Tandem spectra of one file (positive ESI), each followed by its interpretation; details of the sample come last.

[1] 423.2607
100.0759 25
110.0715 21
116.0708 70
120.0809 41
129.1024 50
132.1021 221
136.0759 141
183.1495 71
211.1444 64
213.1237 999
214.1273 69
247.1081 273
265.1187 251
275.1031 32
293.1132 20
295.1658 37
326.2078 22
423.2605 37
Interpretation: C21H35N4O5+; most likely C21H34N4O5 as [M+H]+. No structure assigned. Eluted at 2.2 min.
Peak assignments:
m/z 423.2605 C21H35N4O5+ (precursor)
m/z 265.1187 C13H17N2O4+
m/z 247.1081 C13H15N2O3+
m/z 213.1237 C10H17N2O3+
m/z 211.1444 C11H19N2O2+
m/z 183.1495 C10H19N2O+
m/z 132.1021 C6H14NO2+
m/z 116.0708 C5H10NO2+

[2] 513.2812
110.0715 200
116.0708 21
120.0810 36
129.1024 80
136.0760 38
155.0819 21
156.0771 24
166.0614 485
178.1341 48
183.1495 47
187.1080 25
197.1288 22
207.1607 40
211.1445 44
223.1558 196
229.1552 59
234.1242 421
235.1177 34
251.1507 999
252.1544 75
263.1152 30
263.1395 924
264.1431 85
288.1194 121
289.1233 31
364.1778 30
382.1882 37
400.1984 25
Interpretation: C26H37N6O5+; most likely C26H36N6O5 as [M+H]+. No structure assigned. Eluted at 2.3 min.
Peak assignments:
m/z 263.1395 C14H19N2O3+
m/z 251.1507 C12H19N4O2+
m/z 234.1242 C12H16N3O2+
m/z 229.1552 C11H21N2O3+
m/z 223.1558 C11H19N4O+
m/z 211.1445 C11H19N2O2+
m/z 183.1495 C10H19N2O+
m/z 178.1341 C10H16N3+
m/z 166.0614 C7H8N3O2+
m/z 110.0715 C5H8N3+
Ranked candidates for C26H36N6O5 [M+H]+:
0.11 Angiotensin I/II (5-8), CCC(C)C(N)C(=O)NC(Cc1cnc[nH]1)C(=O)N1CCCC1C(=O)NC(Cc1ccccc1)C(=O)O
0.03 CC(C)CC(N)C(=O)NC(Cc1cnc[nH]1)C(=O)N1CCCC1C(=O)NC(Cc1ccccc1)C(=O)O (in silico)
0.86 none of these

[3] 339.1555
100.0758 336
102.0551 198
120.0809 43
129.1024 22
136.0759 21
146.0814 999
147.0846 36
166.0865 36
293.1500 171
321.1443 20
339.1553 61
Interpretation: C16H23N2O6+; most likely C16H22N2O6 as [M+H]+. No structure assigned. Likely class: Carboxylic acids and derivatives. Eluted at 2.1 min.
Peak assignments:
m/z 339.1553 C16H23N2O6+ (precursor)
m/z 293.1500 C15H21N2O4+
m/z 146.0814 C6H12NO3+
m/z 102.0551 C4H8NO2+
m/z 100.0758 C5H10NO+

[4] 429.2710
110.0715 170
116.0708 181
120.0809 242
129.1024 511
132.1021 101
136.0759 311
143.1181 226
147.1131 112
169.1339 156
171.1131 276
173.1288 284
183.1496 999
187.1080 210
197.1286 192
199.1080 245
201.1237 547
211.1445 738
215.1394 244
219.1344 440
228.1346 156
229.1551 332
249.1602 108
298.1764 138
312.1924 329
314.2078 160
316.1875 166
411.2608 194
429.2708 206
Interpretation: C20H37N4O6+; most likely C20H36N4O6 as [M+H]+. No structure assigned. Eluted at 2.4 min.
Peak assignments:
m/z 429.2708 C20H37N4O6+ (precursor)
m/z 411.2608 C20H35N4O5+
m/z 316.1875 C14H26N3O5+
m/z 314.2078 C15H28N3O4+
m/z 312.1924 C15H26N3O4+
m/z 298.1764 C14H24N3O4+
m/z 249.1602 C14H21N2O2+
m/z 229.1551 C11H21N2O3+
m/z 228.1346 C10H18N3O3+
m/z 219.1344 C9H19N2O4+
m/z 215.1394 C10H19N2O3+
m/z 211.1445 C11H19N2O2+
m/z 201.1237 C9H17N2O3+
m/z 199.1080 C9H15N2O3+
m/z 197.1286 C10H17N2O2+
m/z 187.1080 C8H15N2O3+
m/z 183.1496 C10H19N2O+
m/z 173.1288 C8H17N2O2+
m/z 171.1131 C8H15N2O2+
m/z 169.1339 C9H17N2O+
m/z 147.1131 C6H15N2O2+
m/z 143.1181 C7H15N2O+
m/z 132.1021 C6H14NO2+
m/z 116.0708 C5H10NO2+
m/z 110.0715 C5H8N3+

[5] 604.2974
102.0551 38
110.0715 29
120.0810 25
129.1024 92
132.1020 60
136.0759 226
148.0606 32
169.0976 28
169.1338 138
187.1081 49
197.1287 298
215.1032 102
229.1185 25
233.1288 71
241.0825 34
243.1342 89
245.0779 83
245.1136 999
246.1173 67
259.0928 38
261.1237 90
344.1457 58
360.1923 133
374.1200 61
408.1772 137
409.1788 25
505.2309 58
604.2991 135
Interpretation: C29H42N5O9+; most likely C29H41N5O9 as [M+H]+. No structure assigned. Likely class: Polypeptides. Eluted at 2.1 min.
Peak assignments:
m/z 604.2991 C29H42N5O9+ (precursor)
m/z 505.2309 C24H33N4O8+
m/z 408.1772 C19H26N3O7+
m/z 374.1200 C14H20N3O9+
m/z 360.1923 C19H26N3O4+
m/z 344.1457 C14H22N3O7+
m/z 261.1237 C14H17N2O3+
m/z 245.1136 C10H17N2O5+
m/z 245.0779 C9H13N2O6+
m/z 243.1342 C11H19N2O4+
m/z 233.1288 C13H17N2O2+
m/z 215.1032 C9H15N2O4+
m/z 197.1287 C10H17N2O2+
m/z 187.1081 C8H15N2O3+
m/z 169.1338 C9H17N2O+
m/z 132.1020 C6H14NO2+
Ranked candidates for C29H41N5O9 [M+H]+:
0.22 CC(C)C(N)C(=O)N1CCCC1C(=O)NC(Cc1ccc(O)cc1)C(=O)N1CCCC1C(=O)NC(CCC(=O)O)C(=O)O (in silico)
0.78 none of these

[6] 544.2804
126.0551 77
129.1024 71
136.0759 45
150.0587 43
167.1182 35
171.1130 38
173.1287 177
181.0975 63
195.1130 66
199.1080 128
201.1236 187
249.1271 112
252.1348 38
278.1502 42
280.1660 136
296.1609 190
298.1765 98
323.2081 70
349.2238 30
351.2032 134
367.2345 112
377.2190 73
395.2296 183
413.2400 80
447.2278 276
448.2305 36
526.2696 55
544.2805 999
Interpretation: C24H42N5O7S+; most likely C24H41N5O7S as [M+H]+. No structure assigned. Likely class: Polypeptides. Eluted at 2.2 min.
Peak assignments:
m/z 544.2805 C24H42N5O7S+ (precursor)
m/z 526.2696 C24H40N5O6S+
m/z 447.2278 C19H35N4O6S+
m/z 413.2400 C19H33N4O6+
m/z 395.2296 C19H31N4O5+
m/z 377.2190 C19H29N4O4+
m/z 367.2345 C18H31N4O4+
m/z 351.2032 C17H27N4O4+
m/z 323.2081 C16H27N4O3+
m/z 298.1765 C14H24N3O4+
m/z 296.1609 C14H22N3O4+
m/z 280.1660 C14H22N3O3+
m/z 278.1502 C14H20N3O3+
m/z 252.1348 C12H18N3O3+
m/z 201.1236 C9H17N2O3+
m/z 199.1080 C9H15N2O3+
m/z 195.1130 C10H15N2O2+
m/z 181.0975 C9H13N2O2+
m/z 173.1287 C8H17N2O2+
m/z 171.1130 C8H15N2O2+
m/z 167.1182 C9H15N2O+
m/z 150.0587 C5H12NO2S+
m/z 126.0551 C6H8NO2+
Ranked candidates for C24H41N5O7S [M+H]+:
0.17 CSCCC(NC(=O)C(NC(=O)C(NC(=O)C1CCCN1C(=O)C1CCCN1)C(C)O)C(C)C)C(=O)O (in silico)
0.83 none of these

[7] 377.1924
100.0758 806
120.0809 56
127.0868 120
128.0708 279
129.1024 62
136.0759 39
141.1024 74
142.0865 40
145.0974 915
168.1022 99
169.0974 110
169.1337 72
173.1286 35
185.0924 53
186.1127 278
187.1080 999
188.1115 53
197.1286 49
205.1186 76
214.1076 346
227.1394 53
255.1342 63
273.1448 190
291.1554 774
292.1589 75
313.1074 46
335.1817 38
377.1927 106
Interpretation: Ion C16H29N2O8+; neutral C16H28N2O8, RDBE 4; structure open. Eluted at 2.3 min.
Peak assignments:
m/z 377.1927 C16H29N2O8+ (precursor)
m/z 291.1554 C12H23N2O6+
m/z 273.1448 C12H21N2O5+
m/z 255.1342 C12H19N2O4+
m/z 227.1394 C11H19N2O3+
m/z 214.1076 C10H16NO4+
m/z 205.1186 C8H17N2O4+
m/z 197.1286 C10H17N2O2+
m/z 187.1080 C8H15N2O3+
m/z 186.1127 C9H16NO3+
m/z 185.0924 C8H13N2O3+
m/z 169.1337 C9H17N2O+
m/z 169.0974 C8H13N2O2+
m/z 168.1022 C9H14NO2+
m/z 145.0974 C6H13N2O2+
m/z 142.0865 C7H12NO2+
m/z 141.1024 C7H13N2O+
m/z 128.0708 C6H10NO2+
m/z 127.0868 C6H11N2O+
m/z 100.0758 C5H10NO+

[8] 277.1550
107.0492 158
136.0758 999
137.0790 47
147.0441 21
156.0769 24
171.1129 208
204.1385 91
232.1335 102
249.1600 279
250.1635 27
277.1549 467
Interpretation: Composition C15H21N2O3+; not identified further. Likely class: Carboxylic acids and derivatives. Eluted at 2.2 min.
Peak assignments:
m/z 277.1549 C15H21N2O3+ (precursor)
m/z 249.1600 C14H21N2O2+
m/z 232.1335 C14H18NO2+
m/z 204.1385 C13H18NO+
m/z 171.1129 C8H15N2O2+
m/z 107.0492 C7H7O+

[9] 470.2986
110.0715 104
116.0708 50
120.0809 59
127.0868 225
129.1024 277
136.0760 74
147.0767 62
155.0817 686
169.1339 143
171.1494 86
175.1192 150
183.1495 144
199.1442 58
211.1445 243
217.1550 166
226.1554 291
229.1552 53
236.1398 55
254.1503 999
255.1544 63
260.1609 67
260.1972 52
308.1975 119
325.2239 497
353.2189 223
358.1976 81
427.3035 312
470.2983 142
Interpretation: C22H40N5O6+; most likely C22H39N5O6 as [M+H]+. No structure assigned. Eluted at 2.3 min.
Peak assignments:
m/z 470.2983 C22H40N5O6+ (precursor)
m/z 358.1976 C16H28N3O6+
m/z 353.2189 C17H29N4O4+
m/z 325.2239 C16H29N4O3+
m/z 308.1975 C16H26N3O3+
m/z 260.1972 C12H26N3O3+
m/z 260.1609 C11H22N3O4+
m/z 254.1503 C12H20N3O3+
m/z 236.1398 C12H18N3O2+
m/z 229.1552 C11H21N2O3+
m/z 226.1554 C11H20N3O2+
m/z 217.1550 C10H21N2O3+
m/z 211.1445 C11H19N2O2+
m/z 199.1442 C10H19N2O2+
m/z 183.1495 C10H19N2O+
m/z 175.1192 C6H15N4O2+
m/z 171.1494 C9H19N2O+
m/z 169.1339 C9H17N2O+
m/z 155.0817 C7H11N2O2+
m/z 147.0767 C5H11N2O3+
m/z 127.0868 C6H11N2O+
m/z 116.0708 C5H10NO2+
m/z 110.0715 C5H8N3+
Ranked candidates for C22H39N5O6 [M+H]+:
0.12 CC(C)C(NC(=O)C(NC(=O)C(NC(=O)C1CCCN1C(=O)CN)C(C)C)C(C)C)C(=O)O (in silico)
0.88 none of these

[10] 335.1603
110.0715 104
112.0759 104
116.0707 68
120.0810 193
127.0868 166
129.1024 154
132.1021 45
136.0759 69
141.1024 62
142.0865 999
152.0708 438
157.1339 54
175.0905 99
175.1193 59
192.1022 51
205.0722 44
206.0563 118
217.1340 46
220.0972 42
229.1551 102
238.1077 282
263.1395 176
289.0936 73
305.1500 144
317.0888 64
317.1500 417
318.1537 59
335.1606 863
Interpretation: C17H23N2O5+; most likely C17H22N2O5 as [M+H]+. No structure assigned. Eluted at 2.2 min.
Peak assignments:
m/z 335.1606 C17H23N2O5+ (precursor)
m/z 317.1500 C17H21N2O4+
m/z 305.1500 C16H21N2O4+
m/z 263.1395 C14H19N2O3+
m/z 238.1077 C12H16NO4+
m/z 220.0972 C12H14NO3+
m/z 217.1340 C13H17N2O+
m/z 192.1022 C11H14NO2+
m/z 157.1339 C8H17N2O+
m/z 152.0708 C8H10NO2+
m/z 142.0865 C7H12NO2+
m/z 141.1024 C7H13N2O+
m/z 132.1021 C6H14NO2+
m/z 127.0868 C6H11N2O+
m/z 116.0707 C5H10NO2+
m/z 112.0759 C6H10NO+

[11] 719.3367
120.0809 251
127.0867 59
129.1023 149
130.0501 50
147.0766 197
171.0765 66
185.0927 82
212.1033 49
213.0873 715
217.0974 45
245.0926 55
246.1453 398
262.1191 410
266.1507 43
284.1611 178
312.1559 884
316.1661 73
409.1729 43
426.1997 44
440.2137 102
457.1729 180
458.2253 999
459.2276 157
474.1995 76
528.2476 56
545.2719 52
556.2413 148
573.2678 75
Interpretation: C32H47N8O11+; most likely C32H46N8O11 as [M+H]+. No structure assigned. Eluted at 2.1 min.
Peak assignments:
m/z 556.2413 C27H34N5O8+
m/z 474.1995 C22H28N5O7+
m/z 458.2253 C19H32N5O8+
m/z 457.1729 C22H25N4O7+
m/z 426.1997 C18H28N5O7+
m/z 316.1661 C17H22N3O3+
m/z 266.1507 C13H20N3O3+
m/z 262.1191 C13H16N3O3+
m/z 246.1453 C10H20N3O4+
m/z 245.0926 C13H13N2O3+
m/z 217.0974 C12H13N2O2+
m/z 213.0873 C9H13N2O4+
m/z 212.1033 C9H14N3O3+
m/z 185.0927 C8H13N2O3+
m/z 171.0765 C7H11N2O3+
m/z 147.0766 C5H11N2O3+
m/z 130.0501 C5H8NO3+
m/z 127.0867 C6H11N2O+
Ranked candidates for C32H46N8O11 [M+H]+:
0.16 CC(C)C(NC(=O)C(CC(=O)O)NC(=O)C1CCCN1C(=O)C(CC(N)=O)NC(=O)C(N)Cc1ccccc1)C(=O)NC(CCC(N)=O)C(=O)O (in silico)
0.84 none of these

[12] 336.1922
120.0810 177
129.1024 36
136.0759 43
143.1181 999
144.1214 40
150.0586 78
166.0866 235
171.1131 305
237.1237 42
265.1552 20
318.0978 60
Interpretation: C17H26N3O4+; most likely C17H25N3O4 as [M+H]+. No structure assigned. Eluted at 2.3 min.
Peak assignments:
m/z 237.1237 C12H17N2O3+
m/z 171.1131 C8H15N2O2+
m/z 166.0866 C9H12NO2+
m/z 143.1181 C7H15N2O+
Ranked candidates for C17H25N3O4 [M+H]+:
0.10 Gly-Leu-Phe, CC(C)CC(NC(=O)CN)C(=O)NC(Cc1ccccc1)C(=O)O
0.05 Leu-Gly-Phe, CC(C)CC(N)C(=O)NCC(=O)NC(Cc1ccccc1)C(=O)O
0.04 Val-Ala-Phe, CC(NC(=O)C(N)C(C)C)C(=O)NC(Cc1ccccc1)C(=O)O
0.81 none of these

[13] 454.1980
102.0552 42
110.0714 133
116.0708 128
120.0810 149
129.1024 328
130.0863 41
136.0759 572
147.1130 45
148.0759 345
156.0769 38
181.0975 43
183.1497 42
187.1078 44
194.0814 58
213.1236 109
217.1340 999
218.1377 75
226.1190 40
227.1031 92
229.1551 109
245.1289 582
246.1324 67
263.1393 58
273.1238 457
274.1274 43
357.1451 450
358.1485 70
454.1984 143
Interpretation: C24H28N3O6+; most likely C24H27N3O6 as [M+H]+. No structure assigned. Eluted at 2.1 min.
Peak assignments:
m/z 454.1984 C24H28N3O6+ (precursor)
m/z 357.1451 C19H21N2O5+
m/z 273.1238 C15H17N2O3+
m/z 263.1393 C14H19N2O3+
m/z 245.1289 C14H17N2O2+
m/z 229.1551 C11H21N2O3+
m/z 227.1031 C10H15N2O4+
m/z 217.1340 C13H17N2O+
m/z 213.1236 C10H17N2O3+
m/z 194.0814 C10H12NO3+
m/z 187.1078 C8H15N2O3+
m/z 183.1497 C10H19N2O+
m/z 181.0975 C9H13N2O2+
m/z 148.0759 C9H10NO+
m/z 147.1130 C6H15N2O2+
m/z 130.0863 C6H12NO2+
m/z 116.0708 C5H10NO2+
m/z 110.0714 C5H8N3+
m/z 102.0552 C4H8NO2+

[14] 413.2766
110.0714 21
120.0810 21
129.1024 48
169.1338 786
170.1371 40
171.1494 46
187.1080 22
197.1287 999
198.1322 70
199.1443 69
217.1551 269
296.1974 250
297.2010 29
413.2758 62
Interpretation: C20H37N4O5+; most likely C20H36N4O5 as [M+H]+. No structure assigned. Eluted at 2.2 min.
Peak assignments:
m/z 413.2758 C20H37N4O5+ (precursor)
m/z 296.1974 C15H26N3O3+
m/z 217.1551 C10H21N2O3+
m/z 199.1443 C10H19N2O2+
m/z 197.1287 C10H17N2O2+
m/z 171.1494 C9H19N2O+
m/z 169.1338 C9H17N2O+
Ranked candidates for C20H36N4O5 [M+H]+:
0.19 CC(C)C(NC(=O)C(NC(=O)C(NC(=O)C1CCCN1)C(C)C)C(C)C)C(=O)O (in silico)
0.81 none of these

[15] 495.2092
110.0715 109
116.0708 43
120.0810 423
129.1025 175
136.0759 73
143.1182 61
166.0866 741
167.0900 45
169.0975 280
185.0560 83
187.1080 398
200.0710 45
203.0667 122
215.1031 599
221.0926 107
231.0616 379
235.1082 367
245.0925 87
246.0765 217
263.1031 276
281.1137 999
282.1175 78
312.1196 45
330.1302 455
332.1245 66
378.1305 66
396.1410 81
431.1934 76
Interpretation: C22H31N4O9+; most likely C22H30N4O9 as [M+H]+. No structure assigned. Eluted at 2.0 min.
Peak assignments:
m/z 431.1934 C21H27N4O6+
m/z 396.1410 C17H22N3O8+
m/z 378.1305 C17H20N3O7+
m/z 332.1245 C16H18N3O5+
m/z 330.1302 C13H20N3O7+
m/z 312.1196 C13H18N3O6+
m/z 281.1137 C13H17N2O5+
m/z 263.1031 C13H15N2O4+
m/z 246.0765 C13H12NO4+
m/z 245.0925 C13H13N2O3+
m/z 235.1082 C12H15N2O3+
m/z 231.0616 C8H11N2O6+
m/z 221.0926 C11H13N2O3+
m/z 215.1031 C9H15N2O4+
m/z 203.0667 C7H11N2O5+
m/z 200.0710 C12H10NO2+
m/z 187.1080 C8H15N2O3+
m/z 185.0560 C7H9N2O4+
m/z 169.0975 C8H13N2O2+
m/z 166.0866 C9H12NO2+
m/z 143.1182 C7H15N2O+
m/z 116.0708 C5H10NO2+
m/z 110.0715 C5H8N3+
Ranked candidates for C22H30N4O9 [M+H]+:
0.16 CC(C)C(N)C(=O)NC(CC(=O)O)C(=O)NC(CC(=O)O)C(=O)NC(Cc1ccccc1)C(=O)O (in silico)
0.84 none of these

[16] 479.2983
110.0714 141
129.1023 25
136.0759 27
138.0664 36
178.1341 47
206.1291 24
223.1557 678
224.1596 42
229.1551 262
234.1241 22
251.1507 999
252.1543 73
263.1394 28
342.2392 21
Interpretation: Composition C23H39N6O5+; not identified further. Eluted at 2.3 min.
Peak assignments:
m/z 251.1507 C12H19N4O2+
m/z 229.1551 C11H21N2O3+
m/z 223.1557 C11H19N4O+
m/z 178.1341 C10H16N3+
m/z 110.0714 C5H8N3+

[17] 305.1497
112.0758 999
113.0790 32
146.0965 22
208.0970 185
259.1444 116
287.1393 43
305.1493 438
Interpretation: C16H21N2O4+; most likely C16H20N2O4 as [M+H]+. No structure assigned. Likely class: Carboxylic acids and derivatives. Eluted at 2.1 min.
Peak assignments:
m/z 305.1493 C16H21N2O4+ (precursor)
m/z 287.1393 C16H19N2O3+
m/z 259.1444 C15H19N2O2+
m/z 208.0970 C11H14NO3+
m/z 112.0758 C6H10NO+
Ranked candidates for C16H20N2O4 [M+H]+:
0.23 CC(=O)N1CCCC1C(=O)NC(Cc1ccccc1)C(=O)O
0.04 CC(=O)NC(Cc1ccccc1)C(=O)N1CCCC1C(=O)O
0.73 none of these

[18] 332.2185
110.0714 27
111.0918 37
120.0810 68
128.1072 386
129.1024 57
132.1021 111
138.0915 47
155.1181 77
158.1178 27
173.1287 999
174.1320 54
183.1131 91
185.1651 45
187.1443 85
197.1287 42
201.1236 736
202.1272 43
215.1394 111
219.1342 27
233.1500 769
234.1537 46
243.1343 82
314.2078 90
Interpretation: C15H30N3O5+; most likely C15H29N3O5 as [M+H]+. No structure assigned. Eluted at 2.1 min.
Peak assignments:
m/z 314.2078 C15H28N3O4+
m/z 243.1343 C11H19N2O4+
m/z 233.1500 C10H21N2O4+
m/z 215.1394 C10H19N2O3+
m/z 201.1236 C9H17N2O3+
m/z 197.1287 C10H17N2O2+
m/z 187.1443 C9H19N2O2+
m/z 185.1651 C10H21N2O+
m/z 183.1131 C9H15N2O2+
m/z 173.1287 C8H17N2O2+
m/z 155.1181 C8H15N2O+
m/z 138.0915 C8H12NO+
m/z 132.1021 C6H14NO2+
m/z 128.1072 C7H14NO+
Ranked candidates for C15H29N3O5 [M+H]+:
0.08 Val-Thr-Ile, CCC(C)C(NC(=O)C(NC(=O)C(N)C(C)C)C(C)O)C(=O)O
0.06 Val-Thr-Leu, CC(C)CC(NC(=O)C(NC(=O)C(N)C(C)C)C(C)O)C(=O)O
0.86 none of these

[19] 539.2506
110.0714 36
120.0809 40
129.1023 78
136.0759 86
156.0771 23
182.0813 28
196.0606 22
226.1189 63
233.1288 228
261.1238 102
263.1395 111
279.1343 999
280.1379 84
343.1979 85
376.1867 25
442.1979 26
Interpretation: C28H35N4O7+; most likely C28H34N4O7 as [M+H]+. No structure assigned. Eluted at 2.2 min.
Peak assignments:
m/z 343.1979 C15H27N4O5+
m/z 279.1343 C14H19N2O4+
m/z 263.1395 C14H19N2O3+
m/z 261.1238 C14H17N2O3+
m/z 233.1288 C13H17N2O2+
m/z 226.1189 C10H16N3O3+
Ranked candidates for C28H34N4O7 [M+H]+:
0.13 O=C(O)C(Cc1ccc(O)cc1)NC(=O)C1CCCN1C(=O)C(Cc1ccc(O)cc1)NC(=O)C1CCCN1 (in silico)
0.04 O=C(O)C(Cc1ccccc1)NC(=O)C1CC(O)CN1C(=O)C(Cc1ccc(O)cc1)NC(=O)C1CCCN1 (in silico)
0.83 none of these

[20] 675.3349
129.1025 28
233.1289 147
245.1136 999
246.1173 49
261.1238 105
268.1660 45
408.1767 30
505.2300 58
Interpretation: C32H47N6O10+; most likely C32H46N6O10 as [M+H]+. No structure assigned. Eluted at 2.3 min.
Peak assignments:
m/z 505.2300 C24H33N4O8+
m/z 268.1660 C13H22N3O3+
m/z 261.1238 C14H17N2O3+
m/z 245.1136 C10H17N2O5+
m/z 233.1289 C13H17N2O2+

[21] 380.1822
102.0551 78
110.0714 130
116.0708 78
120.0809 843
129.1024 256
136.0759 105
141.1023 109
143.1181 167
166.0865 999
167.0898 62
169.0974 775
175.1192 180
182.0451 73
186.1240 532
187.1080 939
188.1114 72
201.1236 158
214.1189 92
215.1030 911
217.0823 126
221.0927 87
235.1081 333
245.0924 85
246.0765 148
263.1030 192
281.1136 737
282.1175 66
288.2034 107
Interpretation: C18H26N3O6+; most likely C18H25N3O6 as [M+H]+. No structure assigned. Eluted at 2.3 min.
Peak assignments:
m/z 281.1136 C13H17N2O5+
m/z 263.1030 C13H15N2O4+
m/z 246.0765 C13H12NO4+
m/z 245.0924 C13H13N2O3+
m/z 235.1081 C12H15N2O3+
m/z 221.0927 C11H13N2O3+
m/z 217.0823 C8H13N2O5+
m/z 215.1030 C9H15N2O4+
m/z 214.1189 C9H16N3O3+
m/z 201.1236 C9H17N2O3+
m/z 187.1080 C8H15N2O3+
m/z 186.1240 C8H16N3O2+
m/z 182.0451 C8H8NO4+
m/z 169.0974 C8H13N2O2+
m/z 166.0865 C9H12NO2+
m/z 143.1181 C7H15N2O+
m/z 141.1023 C7H13N2O+
m/z 116.0708 C5H10NO2+
m/z 110.0714 C5H8N3+
m/z 102.0551 C4H8NO2+
Ranked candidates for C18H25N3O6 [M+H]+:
0.43 Val-Asp-Phe, CC(C)C(N)C(=O)NC(CC(=O)O)C(=O)NC(Cc1ccccc1)C(=O)O
0.57 none of these

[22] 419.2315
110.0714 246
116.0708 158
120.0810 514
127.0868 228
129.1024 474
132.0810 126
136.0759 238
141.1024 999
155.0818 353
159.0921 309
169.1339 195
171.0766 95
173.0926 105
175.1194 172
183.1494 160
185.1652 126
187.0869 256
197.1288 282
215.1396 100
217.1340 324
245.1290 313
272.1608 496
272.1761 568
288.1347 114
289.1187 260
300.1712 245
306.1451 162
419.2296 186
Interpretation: C21H31N4O5+; most likely C21H30N4O5 as [M+H]+. No structure assigned. Eluted at 2.4 min.
Peak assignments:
m/z 419.2296 C21H31N4O5+ (precursor)
m/z 306.1451 C15H20N3O4+
m/z 300.1712 C17H22N3O2+
m/z 289.1187 C15H17N2O4+
m/z 288.1347 C15H18N3O3+
m/z 272.1761 C16H22N3O+
m/z 272.1608 C12H22N3O4+
m/z 245.1290 C14H17N2O2+
m/z 217.1340 C13H17N2O+
m/z 215.1396 C10H19N2O3+
m/z 197.1288 C10H17N2O2+
m/z 187.0869 C11H11N2O+
m/z 185.1652 C10H21N2O+
m/z 183.1494 C10H19N2O+
m/z 175.1194 C6H15N4O2+
m/z 173.0926 C7H13N2O3+
m/z 171.0766 C7H11N2O3+
m/z 169.1339 C9H17N2O+
m/z 159.0921 C10H11N2+
m/z 155.0818 C7H11N2O2+
m/z 141.1024 C7H13N2O+
m/z 132.0810 C9H10N+
m/z 127.0868 C6H11N2O+
m/z 116.0708 C5H10NO2+
m/z 110.0714 C5H8N3+

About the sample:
Organism or sample type: Rhodococcus sp. OK270
Instrument: Q Exactive
Extract: methanol-water (1:1)
Strain: Rhodococcus sp. OK270
Material: culture supernatant
Medium: R2A
Method: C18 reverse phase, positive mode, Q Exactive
Dataset: Populus trees 153 microbial isolates
